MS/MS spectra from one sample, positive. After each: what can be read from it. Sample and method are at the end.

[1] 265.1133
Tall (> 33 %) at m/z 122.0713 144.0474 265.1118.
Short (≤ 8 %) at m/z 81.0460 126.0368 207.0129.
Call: Fragment formulas: 144.0474 C6H10NOS+, 122.0713 C6H8N3+. Ion formula C12H17N4OS+; adduct and structure open. Elutes at 0.4 min.

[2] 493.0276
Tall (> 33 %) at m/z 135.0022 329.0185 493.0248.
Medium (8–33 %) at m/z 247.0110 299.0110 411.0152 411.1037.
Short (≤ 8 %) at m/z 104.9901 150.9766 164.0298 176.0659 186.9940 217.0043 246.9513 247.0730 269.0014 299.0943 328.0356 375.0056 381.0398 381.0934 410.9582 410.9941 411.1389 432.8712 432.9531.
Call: Unknown. Elutes at 0.4 min.

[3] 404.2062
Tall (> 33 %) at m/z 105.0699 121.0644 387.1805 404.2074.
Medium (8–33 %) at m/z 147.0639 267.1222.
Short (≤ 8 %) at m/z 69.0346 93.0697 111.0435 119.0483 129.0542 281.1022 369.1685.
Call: Fragment formulas: 387.1805 C22H27O6+, 281.1022 C14H17O6+, 267.1222 C14H19O5+, 129.0542 C6H9O3+, 121.0644 C8H9O+, 105.0699 C8H9+. Ion C22H30NO6+, likely [M+NH4]+ of C22H26O6; structure open. Elutes at 0.5 min.
Structure candidates for C22H26O6 [M+NH4]+, most likely first: Cc1ccc(C2OC3COC(c4ccc(C)cc4)OC3C(C(O)CO)O2)cc1: 47% | Cc1cccc(C2OC3COC(c4cccc(C)c4)OC3C(C(O)CO)O2)c1: 6% | Cc1ccccc1C1OC2COC(c3ccccc3C)OC2C(C(O)CO)O1: 5% | Cc1ccc(C2OCC(C3OC(c4ccc(C)cc4)OC3C(O)CO)O2)cc1: 4% | not listed: 38%

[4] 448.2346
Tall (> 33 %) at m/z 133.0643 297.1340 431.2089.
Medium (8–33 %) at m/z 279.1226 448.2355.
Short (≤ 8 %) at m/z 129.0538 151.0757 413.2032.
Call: Main product ions: 297.1340 C15H21O6+, 133.0643 C9H9O+. Ion C24H34NO7+, likely [M+NH4]+ of C24H30O7; structure open. Elutes at 0.6 min.

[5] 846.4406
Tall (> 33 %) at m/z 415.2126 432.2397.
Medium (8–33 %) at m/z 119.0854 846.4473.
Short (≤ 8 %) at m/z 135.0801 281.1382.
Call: No annotation. Elutes at 0.8 min.

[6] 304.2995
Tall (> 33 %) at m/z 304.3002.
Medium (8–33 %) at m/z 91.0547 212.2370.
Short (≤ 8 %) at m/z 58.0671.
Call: Peaks explained: 212.2370 C14H30N+, 91.0547 C7H7+. [M]+ of C21H38N: Benzododecinium, CCCCCCCCCCCC[N+](C)(C)Cc1ccccc1, or an isomer much like it. Elutes at 0.9 min.
Structure candidates for C21H38N [M]+, most likely first: Benzododecinium, CCCCCCCCCCCC[N+](C)(C)Cc1ccccc1: 95% | not listed: 5%

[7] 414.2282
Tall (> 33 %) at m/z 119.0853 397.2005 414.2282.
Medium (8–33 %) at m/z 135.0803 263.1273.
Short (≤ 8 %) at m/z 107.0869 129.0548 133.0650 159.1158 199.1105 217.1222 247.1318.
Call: Ion C24H32NO5+, likely [M+NH4]+ of C24H28O5; structure open. Elutes at 0.9 min.

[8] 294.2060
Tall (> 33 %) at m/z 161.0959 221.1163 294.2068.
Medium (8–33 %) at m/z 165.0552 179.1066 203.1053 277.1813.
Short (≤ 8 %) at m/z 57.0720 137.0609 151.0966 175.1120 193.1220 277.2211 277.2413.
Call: Fragment formulas: 221.1163 C13H17O3+, 179.1066 C11H15O2+, 161.0959 C11H13O+. Ion formula C17H28NO3+; adduct and structure open. Elutes at 0.9 min.

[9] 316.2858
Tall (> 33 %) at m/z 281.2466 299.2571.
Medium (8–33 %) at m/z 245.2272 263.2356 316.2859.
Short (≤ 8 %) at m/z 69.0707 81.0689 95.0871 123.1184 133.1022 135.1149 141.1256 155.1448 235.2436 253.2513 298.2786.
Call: Assigned ions: 299.2571 C18H35O3+, 281.2466 C18H33O2+, 263.2356 C18H31O+. Ion C18H38NO3+, likely [M+NH4]+ of C18H34O3; structure open. Elutes at 1.1 min.
Structure candidates for C18H34O3 [M+NH4]+, most likely first: 10-Oxooctadecanoic acid, CCCCCCCCC(=O)CCCCCCCCC(=O)O: 19% | FA 18:1+1O, CCCCCCCCC1OC1CCCCCCCC(=O)O: 13% | 9-Oxooctadecanoic acid, CCCCCCCCCC(=O)CCCCCCCC(=O)O: 10% | 8-oxo-octadecanoic acid, CCCCCCCCCCC(=O)CCCCCCC(=O)O: 3% | 12-Oxooctadecanoic acid, CCCCCCC(=O)CCCCCCCCCCC(=O)O: 3% | not listed: 52%

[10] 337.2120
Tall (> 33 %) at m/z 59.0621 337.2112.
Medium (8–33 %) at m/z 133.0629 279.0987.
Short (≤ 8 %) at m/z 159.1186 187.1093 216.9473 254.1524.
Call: No annotation. Elutes at 1.1 min.

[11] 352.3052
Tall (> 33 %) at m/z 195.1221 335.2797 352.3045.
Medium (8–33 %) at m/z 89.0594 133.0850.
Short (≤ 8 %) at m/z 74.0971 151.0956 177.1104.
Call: Main product ions: 335.2797 C18H39O5+, 195.1221 C8H19O5+. Ion C18H42NO5+, likely [M+NH4]+ of C18H38O5; structure open. Elutes at 1.1 min.
Structure candidates for C18H38O5 [M+NH4]+, most likely first: 2-[2-[2-(2-decoxyethoxy)ethoxy]ethoxy]ethanol, CCCCCCCCCCOCCOCCOCCOCCO: 49% | 2-[2-[2-[2-(8-methylnonoxy)ethoxy]ethoxy]ethoxy]ethanol, CC(C)CCCCCCCOCCOCCOCCOCCO: 4% | not listed: 47%

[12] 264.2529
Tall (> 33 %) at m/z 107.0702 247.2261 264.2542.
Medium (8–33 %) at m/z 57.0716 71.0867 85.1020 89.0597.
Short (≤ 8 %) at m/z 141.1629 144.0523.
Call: Assigned ions: 247.2261 C14H31O3+, 107.0702 C4H11O3+. Ion C14H34NO3+, likely [M+NH4]+ of C14H30O3; structure open. Elutes at 1.2 min.
Structure candidates for C14H30O3 [M+NH4]+, most likely first: 2-(2-decoxyethoxy)ethanol, CCCCCCCCCCOCCOCCO: 42% | 2-[2-(8-methylnonoxy)ethoxy]ethanol, CC(C)CCCCCCCOCCOCCO: 5% | 2-[2-(3-methylnonoxy)ethoxy]ethanol, CCCCCCC(C)CCOCCOCCO: 4% | 2-[2-(7-methylnonoxy)ethoxy]ethanol, CCC(C)CCCCCCOCCOCCO: 3% | not listed: 46%

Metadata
Source: Homo sapiens
Genotype: GCKR P446L overexpression
Time: 24 h
Medium: delipidated serum DMEM
Strain: HuH-7 Lok
Material: cultured hepatoma cells
Treatment: oleic acid 200 uM
Method: positive mode QTOF lipidomics
Data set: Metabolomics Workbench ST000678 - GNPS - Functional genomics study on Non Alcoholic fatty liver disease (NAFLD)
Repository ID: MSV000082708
